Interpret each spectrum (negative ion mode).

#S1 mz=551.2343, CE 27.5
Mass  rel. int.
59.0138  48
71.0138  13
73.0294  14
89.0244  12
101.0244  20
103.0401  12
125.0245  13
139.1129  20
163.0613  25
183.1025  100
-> Composition C24H39O14-; not identified further.
Peak formulas, by exact mass: 183.1025 C10H15O3-; 163.0613 C6H11O5-; 139.1129 C9H15O-; 125.0245 C6H5O3-; 103.0401 C4H7O3-; 101.0244 C4H5O3-; 89.0244 C3H5O3-; 73.0294 C3H5O2-; 71.0138 C3H3O2-; 59.0138 C2H3O2-

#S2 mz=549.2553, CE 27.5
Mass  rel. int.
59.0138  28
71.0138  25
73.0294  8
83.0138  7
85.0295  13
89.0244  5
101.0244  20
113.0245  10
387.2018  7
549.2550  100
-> C25H41O13-; most likely C25H42O13 as [M-H]-. No structure assigned.
Peak formulas, by exact mass: 549.2550 C25H41O13- precursor; 387.2018 C19H31O8-; 113.0245 C5H5O3-; 101.0244 C4H5O3-; 89.0244 C3H5O3-; 85.0295 C4H5O2-; 83.0138 C4H3O2-; 73.0294 C3H5O2-; 71.0138 C3H3O2-; 59.0138 C2H3O2-

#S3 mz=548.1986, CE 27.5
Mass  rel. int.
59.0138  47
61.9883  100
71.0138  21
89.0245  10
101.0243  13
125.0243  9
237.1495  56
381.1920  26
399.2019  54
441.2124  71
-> The ion is best explained as C23H34NO14-.
Peak formulas, by exact mass: 441.2124 C22H33O9-; 399.2019 C20H31O8-; 381.1920 C20H29O7-; 237.1495 C14H21O3-; 125.0243 C6H5O3-; 101.0243 C4H5O3-; 89.0245 C3H5O3-; 71.0138 C3H3O2-; 59.0138 C2H3O2-

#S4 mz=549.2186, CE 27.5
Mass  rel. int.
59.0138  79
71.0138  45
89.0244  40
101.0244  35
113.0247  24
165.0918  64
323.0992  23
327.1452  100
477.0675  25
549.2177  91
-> Composition C24H37O14-; not identified further.
Peak formulas, by exact mass: 549.2177 C24H37O14- precursor; 327.1452 C16H23O7-; 323.0992 C12H19O10-; 165.0918 C10H13O2-; 113.0247 C5H5O3-; 101.0244 C4H5O3-; 89.0244 C3H5O3-; 71.0138 C3H3O2-; 59.0138 C2H3O2-

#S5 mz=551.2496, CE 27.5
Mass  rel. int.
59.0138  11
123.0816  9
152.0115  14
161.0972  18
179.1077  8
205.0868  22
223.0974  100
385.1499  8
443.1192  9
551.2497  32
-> Ion formula probably C28H39O11-.
Peak formulas, by exact mass: 551.2497 C28H39O11- precursor; 385.1499 C18H25O9-; 223.0974 C12H15O4-; 205.0868 C12H13O3-; 179.1077 C11H15O2-; 161.0972 C11H13O-; 152.0115 C7H4O4-•; 123.0816 C8H11O-; 59.0138 C2H3O2-

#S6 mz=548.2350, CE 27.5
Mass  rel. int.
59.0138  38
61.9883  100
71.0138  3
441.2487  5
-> Ion formula probably C24H38NO13-.
Peak formulas, by exact mass: 441.2487 C23H37O8-; 59.0138 C2H3O2-

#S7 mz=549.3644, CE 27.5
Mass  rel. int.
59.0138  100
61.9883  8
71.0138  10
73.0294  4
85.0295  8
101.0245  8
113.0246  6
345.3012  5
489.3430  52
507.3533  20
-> Composition C28H53O10-; not identified further.
Peak formulas, by exact mass: 507.3533 C26H51O9- (loss of C2H2O); 489.3430 C26H49O8- (loss of C2H4O2); 345.3012 C20H41O4-; 113.0246 C5H5O3-; 101.0245 C4H5O3-; 85.0295 C4H5O2-; 71.0138 C3H3O2-; 59.0138 C2H3O2-

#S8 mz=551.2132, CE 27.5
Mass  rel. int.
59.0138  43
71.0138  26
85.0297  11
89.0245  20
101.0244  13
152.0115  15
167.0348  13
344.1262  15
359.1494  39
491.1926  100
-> Composition C27H35O12-; not identified further.
Peak formulas, by exact mass: 491.1926 C25H31O10- (loss of C2H4O2); 359.1494 C20H23O6-; 344.1262 C19H20O6-•; 167.0348 C8H7O4-; 152.0115 C7H4O4-•; 101.0244 C4H5O3-; 89.0245 C3H5O3-; 85.0297 C4H5O2-; 71.0138 C3H3O2-; 59.0138 C2H3O2-

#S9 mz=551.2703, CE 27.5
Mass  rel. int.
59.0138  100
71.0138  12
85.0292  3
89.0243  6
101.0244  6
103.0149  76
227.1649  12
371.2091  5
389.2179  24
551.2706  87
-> C25H43O13-; most likely C25H44O13 as [M-H]-. No structure assigned.
Peak formulas, by exact mass: 551.2706 C25H43O13- precursor; 389.2179 C19H33O8-; 227.1649 C13H23O3-; 101.0244 C4H5O3-; 89.0243 C3H5O3-; 71.0138 C3H3O2-; 59.0138 C2H3O2-

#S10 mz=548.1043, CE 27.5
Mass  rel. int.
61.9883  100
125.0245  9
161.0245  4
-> Level 4: C24H22NO14-.
Peak formulas, by exact mass: 161.0245 C9H5O3-; 125.0245 C6H5O3-

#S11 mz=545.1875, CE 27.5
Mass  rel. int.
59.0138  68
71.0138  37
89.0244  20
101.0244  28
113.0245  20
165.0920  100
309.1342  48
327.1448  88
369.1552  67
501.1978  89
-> Composition C24H33O14-; not identified further.
Peak formulas, by exact mass: 501.1978 C23H33O12- (loss of CO2); 369.1552 C18H25O8-; 327.1448 C16H23O7-; 309.1342 C16H21O6-; 165.0920 C10H13O2-; 113.0245 C5H5O3-; 101.0244 C4H5O3-; 89.0244 C3H5O3-; 71.0138 C3H3O2-; 59.0138 C2H3O2-

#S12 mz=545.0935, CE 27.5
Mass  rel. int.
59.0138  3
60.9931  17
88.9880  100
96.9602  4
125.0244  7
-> Formula C25H22O14 ([M-H]-), rings plus double bonds: 15. No structure assigned.
Peak formulas, by exact mass: 125.0244 C6H5O3-; 88.9880 C2HO4-; 60.9931 CHO3-

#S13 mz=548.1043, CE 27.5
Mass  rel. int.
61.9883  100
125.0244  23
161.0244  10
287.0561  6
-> The ion is best explained as C24H22NO14-.
Peak formulas, by exact mass: 287.0561 C15H11O6-; 161.0244 C9H5O3-; 125.0244 C6H5O3-

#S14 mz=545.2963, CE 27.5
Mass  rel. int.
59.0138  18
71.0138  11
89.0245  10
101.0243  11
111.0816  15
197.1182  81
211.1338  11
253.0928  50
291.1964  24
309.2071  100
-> Composition C27H45O11-; not identified further.
Peak formulas, by exact mass: 309.2071 C18H29O4-; 291.1964 C18H27O3-; 253.0928 C9H17O8-; 211.1338 C12H19O3-; 197.1182 C11H17O3-; 111.0816 C7H11O-; 101.0243 C4H5O3-; 89.0245 C3H5O3-; 71.0138 C3H3O2-; 59.0138 C2H3O2-

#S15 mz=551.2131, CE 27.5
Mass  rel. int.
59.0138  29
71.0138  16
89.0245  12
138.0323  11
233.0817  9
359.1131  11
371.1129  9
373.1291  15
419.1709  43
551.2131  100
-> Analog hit: Lyoniresinol 9'-glucoside | COc1cc(C2c3c(cc(OC)c(O)c3OC)CC(CO)C2COC2OC(CO)C(O)C(O)C2O)cc(OC)c1O | [M-H]- | delta -30.0106 | -CH2O. That gives C27H36O12 ([M-H]-). Treat the relationship as a lead only.
Peak formulas, by exact mass: 551.2131 C27H35O12- precursor; 419.1709 C22H27O8-; 373.1291 C20H21O7-; 371.1129 C20H19O7-; 233.0817 C13H13O4-; 138.0323 C7H6O3-•; 89.0245 C3H5O3-; 71.0138 C3H3O2-; 59.0138 C2H3O2-

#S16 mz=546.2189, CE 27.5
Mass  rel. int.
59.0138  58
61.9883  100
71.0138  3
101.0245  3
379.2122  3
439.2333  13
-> Ion formula probably C24H36NO13-.
Peak formulas, by exact mass: 439.2333 C23H35O8-; 59.0138 C2H3O2-

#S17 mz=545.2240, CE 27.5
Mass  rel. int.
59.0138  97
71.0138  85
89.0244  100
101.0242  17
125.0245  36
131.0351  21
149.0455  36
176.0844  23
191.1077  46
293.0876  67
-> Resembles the [M+HCOO]- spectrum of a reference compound (CC(=O)C=C=C1C(C)(C)CC(O)CC1(C)OC1OC(COC2OCC(O)(CO)C2O)C(O)C(O)C1O, m/z 563.2345); the precursor differs by -H2O. Ion formula C25H37O13-. The formula is firmer than the structure.
Peak formulas, by exact mass: 293.0876 C11H17O9-; 149.0455 C5H9O5-; 131.0351 C5H7O4-; 125.0245 C6H5O3-; 101.0242 C4H5O3-; 89.0244 C3H5O3-; 71.0138 C3H3O2-; 59.0138 C2H3O2-

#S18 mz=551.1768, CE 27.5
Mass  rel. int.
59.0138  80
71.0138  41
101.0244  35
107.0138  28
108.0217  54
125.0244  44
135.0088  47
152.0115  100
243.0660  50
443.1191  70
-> C26H31O13-; most likely C26H32O13 as [M-H]-. No structure assigned. Likely class: Organooxygen compounds.
Peak formulas, by exact mass: 443.1191 C19H23O12-; 243.0660 C14H11O4-; 152.0115 C7H4O4-•; 125.0244 C6H5O3-; 108.0217 C6H4O2-•; 101.0244 C4H5O3-; 71.0138 C3H3O2-; 59.0138 C2H3O2-

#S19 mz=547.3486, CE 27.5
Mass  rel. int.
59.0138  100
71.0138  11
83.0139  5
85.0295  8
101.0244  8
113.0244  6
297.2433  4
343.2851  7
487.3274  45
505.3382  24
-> Composition C28H51O10-; not identified further.
Peak formulas, by exact mass: 505.3382 C26H49O9- (loss of C2H2O); 487.3274 C26H47O8- (loss of C2H4O2); 343.2851 C20H39O4-; 297.2433 C18H33O3-; 113.0244 C5H5O3-; 101.0244 C4H5O3-; 85.0295 C4H5O2-; 83.0139 C4H3O2-; 71.0138 C3H3O2-; 59.0138 C2H3O2-

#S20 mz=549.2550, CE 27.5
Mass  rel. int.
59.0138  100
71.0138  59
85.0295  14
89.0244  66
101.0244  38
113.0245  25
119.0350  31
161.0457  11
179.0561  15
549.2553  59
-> Composition C25H41O13-; not identified further.
Peak formulas, by exact mass: 549.2553 C25H41O13- precursor; 179.0561 C6H11O6-; 161.0457 C6H9O5-; 119.0350 C4H7O4-; 113.0245 C5H5O3-; 101.0244 C4H5O3-; 89.0244 C3H5O3-; 85.0295 C4H5O2-; 71.0138 C3H3O2-; 59.0138 C2H3O2-

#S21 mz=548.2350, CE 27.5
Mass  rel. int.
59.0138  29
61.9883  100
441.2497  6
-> Ion formula probably C24H38NO13-.
Peak formulas, by exact mass: 441.2497 C23H37O8-; 59.0138 C2H3O2-

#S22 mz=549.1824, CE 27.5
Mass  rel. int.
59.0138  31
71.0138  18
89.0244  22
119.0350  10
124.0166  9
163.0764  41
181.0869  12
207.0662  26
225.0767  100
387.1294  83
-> Composition C23H33O15-; not identified further.
Peak formulas, by exact mass: 387.1294 C17H23O10-; 225.0767 C11H13O5-; 207.0662 C11H11O4-; 181.0869 C10H13O3-; 163.0764 C10H11O2-; 119.0350 C4H7O4-; 89.0244 C3H5O3-; 71.0138 C3H3O2-; 59.0138 C2H3O2-

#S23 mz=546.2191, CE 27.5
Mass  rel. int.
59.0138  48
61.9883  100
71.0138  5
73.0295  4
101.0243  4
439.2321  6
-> Ion formula probably C24H36NO13-.
Peak formulas, by exact mass: 71.0138 C3H3O2-; 59.0138 C2H3O2-

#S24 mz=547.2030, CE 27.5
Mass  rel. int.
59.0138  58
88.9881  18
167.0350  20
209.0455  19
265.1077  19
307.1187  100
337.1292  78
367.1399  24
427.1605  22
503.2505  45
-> Composition C24H35O14-; not identified further.
Peak formulas, by exact mass: 427.1605 C20H27O10-; 367.1399 C18H23O8-; 337.1292 C17H21O7-; 307.1187 C16H19O6-; 265.1077 C14H17O5-; 209.0455 C10H9O5-; 167.0350 C8H7O4-; 88.9881 C2HO4-; 59.0138 C2H3O2-

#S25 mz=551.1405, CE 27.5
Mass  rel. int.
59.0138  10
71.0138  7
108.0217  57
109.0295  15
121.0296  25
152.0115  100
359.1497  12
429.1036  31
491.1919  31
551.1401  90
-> Composition C25H27O14-; not identified further.
Peak formulas, by exact mass: 551.1401 C25H27O14- precursor; 429.1036 C18H21O12-; 359.1497 C20H23O6-; 152.0115 C7H4O4-•; 121.0296 C7H5O2-; 109.0295 C6H5O2-; 108.0217 C6H4O2-•; 71.0138 C3H3O2-; 59.0138 C2H3O2-

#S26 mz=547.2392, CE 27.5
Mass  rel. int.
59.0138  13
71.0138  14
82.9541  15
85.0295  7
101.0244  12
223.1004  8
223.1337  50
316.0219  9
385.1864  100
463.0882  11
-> C25H39O13-; most likely C25H40O13 as [M-H]-. No structure assigned.
Peak formulas, by exact mass: 385.1864 C19H29O8-; 223.1337 C13H19O3-; 101.0244 C4H5O3-; 85.0295 C4H5O2-; 71.0138 C3H3O2-; 59.0138 C2H3O2-

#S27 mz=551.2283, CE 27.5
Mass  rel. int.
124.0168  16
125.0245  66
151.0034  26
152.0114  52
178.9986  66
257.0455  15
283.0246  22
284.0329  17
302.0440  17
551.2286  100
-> Ion formula probably C31H35O9-.
Peak formulas, by exact mass: 551.2286 C31H35O9- precursor; 302.0440 C15H10O7-•; 284.0329 C15H8O6-•; 257.0455 C14H9O5-; 152.0114 C7H4O4-•; 125.0245 C6H5O3-; 124.0168 C6H4O3-•

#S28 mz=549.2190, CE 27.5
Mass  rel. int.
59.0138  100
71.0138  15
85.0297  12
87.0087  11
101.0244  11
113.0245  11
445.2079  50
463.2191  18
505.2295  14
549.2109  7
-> Ion C24H37O14-; neutral C23H36O12, RDBE 6; structure open.
Peak formulas, by exact mass: 505.2295 C23H37O12- (loss of CO2); 463.2191 C21H35O11- (loss of C3H2O3); 445.2079 C21H33O10-; 113.0245 C5H5O3-; 101.0244 C4H5O3-; 87.0087 C3H3O3-; 85.0297 C4H5O2-; 71.0138 C3H3O2-; 59.0138 C2H3O2-

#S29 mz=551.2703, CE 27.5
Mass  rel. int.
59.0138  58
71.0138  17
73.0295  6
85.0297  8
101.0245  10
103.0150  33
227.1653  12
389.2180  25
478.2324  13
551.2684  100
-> C25H43O13-; most likely C25H44O13 as [M-H]-. No structure assigned.
Peak formulas, by exact mass: 551.2684 C25H43O13- precursor; 389.2180 C19H33O8-; 227.1653 C13H23O3-; 101.0245 C4H5O3-; 85.0297 C4H5O2-; 73.0295 C3H5O2-; 71.0138 C3H3O2-; 59.0138 C2H3O2-

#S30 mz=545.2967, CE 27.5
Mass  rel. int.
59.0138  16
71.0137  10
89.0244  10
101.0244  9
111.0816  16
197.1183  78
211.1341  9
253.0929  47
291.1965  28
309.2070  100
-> Composition C27H45O11-; not identified further.
Peak formulas, by exact mass: 309.2070 C18H29O4-; 291.1965 C18H27O3-; 253.0929 C9H17O8-; 211.1341 C12H19O3-; 197.1183 C11H17O3-; 111.0816 C7H11O-; 101.0244 C4H5O3-; 89.0244 C3H5O3-; 71.0137 C3H3O2-; 59.0138 C2H3O2-

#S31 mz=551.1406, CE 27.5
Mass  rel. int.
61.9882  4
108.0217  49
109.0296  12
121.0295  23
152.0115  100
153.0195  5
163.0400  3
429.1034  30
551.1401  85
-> Composition C25H27O14-; not identified further.
Peak formulas, by exact mass: 551.1401 C25H27O14- precursor; 429.1034 C18H21O12-; 153.0195 C7H5O4-; 152.0115 C7H4O4-•; 121.0295 C7H5O2-; 109.0296 C6H5O2-; 108.0217 C6H4O2-•

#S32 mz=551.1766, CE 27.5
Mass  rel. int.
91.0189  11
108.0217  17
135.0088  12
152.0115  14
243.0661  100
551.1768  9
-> C26H31O13-; most likely C26H32O13 as [M-H]-. No structure assigned.
Peak formulas, by exact mass: 551.1768 C26H31O13- precursor; 243.0661 C14H11O4-; 152.0115 C7H4O4-•; 108.0217 C6H4O2-•
Candidates for C26H32O13 [M-H]-, with the chance of each: benzyl 2-neohesperidosyloxy-6-hydroxybenzoate, CC1OC(OC2C(Oc3cccc(O)c3C(=O)OCc3ccccc3)OC(CO)C(O)C2O)C(O)C(O)C1O 0.07; CC1OC(OCC2OC(Oc3ccc(C(=O)OCc4ccccc4)c(O)c3)C(O)C(O)C2O)C(O)C(O)C1O (in silico) 0.03; not listed 0.90

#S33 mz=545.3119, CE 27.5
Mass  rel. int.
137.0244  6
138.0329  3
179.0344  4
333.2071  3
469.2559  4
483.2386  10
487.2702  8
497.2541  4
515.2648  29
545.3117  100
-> C31H45O8-; most likely C31H46O8 as [M-H]-. No structure assigned.
Peak formulas, by exact mass: 545.3117 C31H45O8- precursor; 515.2648 C29H39O8- (loss of C2H6); 497.2541 C29H37O7- (loss of C2H8O); 487.2702 C28H39O7- (loss of C3H6O); 483.2386 C28H35O7- (loss of C3H10O); 333.2071 C20H29O4-; 179.0344 C9H7O4-; 138.0329 C7H6O3-•; 137.0244 C7H5O3-
Candidates for C31H46O8 [M-H]-, with the chance of each: COC1=C(C)C(=O)C(O)=C(CCCCCCCCCCCCCCc2c(O)c(OC)c(C)c(OC)c2O)C1=O (in silico) 0.13; COC1=C(C)C(=O)C(O)=C(CCCCCCCCCCCCCc2c(O)c(OC)c(C)c(OC)c2OC)C1=O (in silico) 0.03; COC1=CC(=O)C(O)=C(CCCCCCCCCCCCCCCc2c(O)c(OC)c(C)c(OC)c2O)C1=O (in silico) 0.03; not listed 0.81

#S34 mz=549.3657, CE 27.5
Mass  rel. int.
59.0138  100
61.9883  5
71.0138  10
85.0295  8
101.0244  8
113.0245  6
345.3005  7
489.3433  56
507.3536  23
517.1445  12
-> Composition C28H53O10-; not identified further.
Peak formulas, by exact mass: 507.3536 C26H51O9- (loss of C2H2O); 489.3433 C26H49O8- (loss of C2H4O2); 345.3005 C20H41O4-; 113.0245 C5H5O3-; 101.0244 C4H5O3-; 85.0295 C4H5O2-; 71.0138 C3H3O2-; 59.0138 C2H3O2-

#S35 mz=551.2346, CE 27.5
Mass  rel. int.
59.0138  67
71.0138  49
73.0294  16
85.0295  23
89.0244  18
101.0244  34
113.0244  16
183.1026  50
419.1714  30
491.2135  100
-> Composition C24H39O14-; not identified further.
Peak formulas, by exact mass: 491.2135 C22H35O12- (loss of C2H4O2); 419.1714 C22H27O8-; 183.1026 C10H15O3-; 113.0244 C5H5O3-; 101.0244 C4H5O3-; 89.0244 C3H5O3-; 85.0295 C4H5O2-; 73.0294 C3H5O2-; 71.0138 C3H3O2-; 59.0138 C2H3O2-

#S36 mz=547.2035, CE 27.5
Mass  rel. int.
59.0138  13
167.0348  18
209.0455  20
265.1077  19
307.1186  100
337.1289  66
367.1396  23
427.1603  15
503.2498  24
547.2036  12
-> Composition C24H35O14-; not identified further.
Peak formulas, by exact mass: 547.2036 C24H35O14- precursor; 427.1603 C20H27O10-; 367.1396 C18H23O8-; 337.1289 C17H21O7-; 307.1186 C16H19O6-; 265.1077 C14H17O5-; 209.0455 C10H9O5-; 167.0348 C8H7O4-; 59.0138 C2H3O2-

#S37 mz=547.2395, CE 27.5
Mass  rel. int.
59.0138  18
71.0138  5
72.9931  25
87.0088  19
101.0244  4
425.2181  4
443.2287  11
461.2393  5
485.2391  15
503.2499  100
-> Ion formula probably C25H39O13-.
Peak formulas, by exact mass: 503.2499 C24H39O11- (loss of CO2); 485.2391 C24H37O10- (loss of CH2O3); 461.2393 C22H37O10- (loss of C3H2O3); 443.2287 C22H35O9-; 101.0244 C4H5O3-; 87.0088 C3H3O3-; 72.9931 C2HO3-; 71.0138 C3H3O2-; 59.0138 C2H3O2-

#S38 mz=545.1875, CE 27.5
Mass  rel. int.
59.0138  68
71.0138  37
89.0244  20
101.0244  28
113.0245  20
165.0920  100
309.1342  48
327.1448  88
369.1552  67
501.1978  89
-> Composition C24H33O14-; not identified further.
Peak formulas, by exact mass: 501.1978 C23H33O12- (loss of CO2); 369.1552 C18H25O8-; 327.1448 C16H23O7-; 309.1342 C16H21O6-; 165.0920 C10H13O2-; 113.0245 C5H5O3-; 101.0244 C4H5O3-; 89.0244 C3H5O3-; 71.0138 C3H3O2-; 59.0138 C2H3O2-

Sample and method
Source given for the study: Ardisia japonica
MS platform: Q Exactive
Data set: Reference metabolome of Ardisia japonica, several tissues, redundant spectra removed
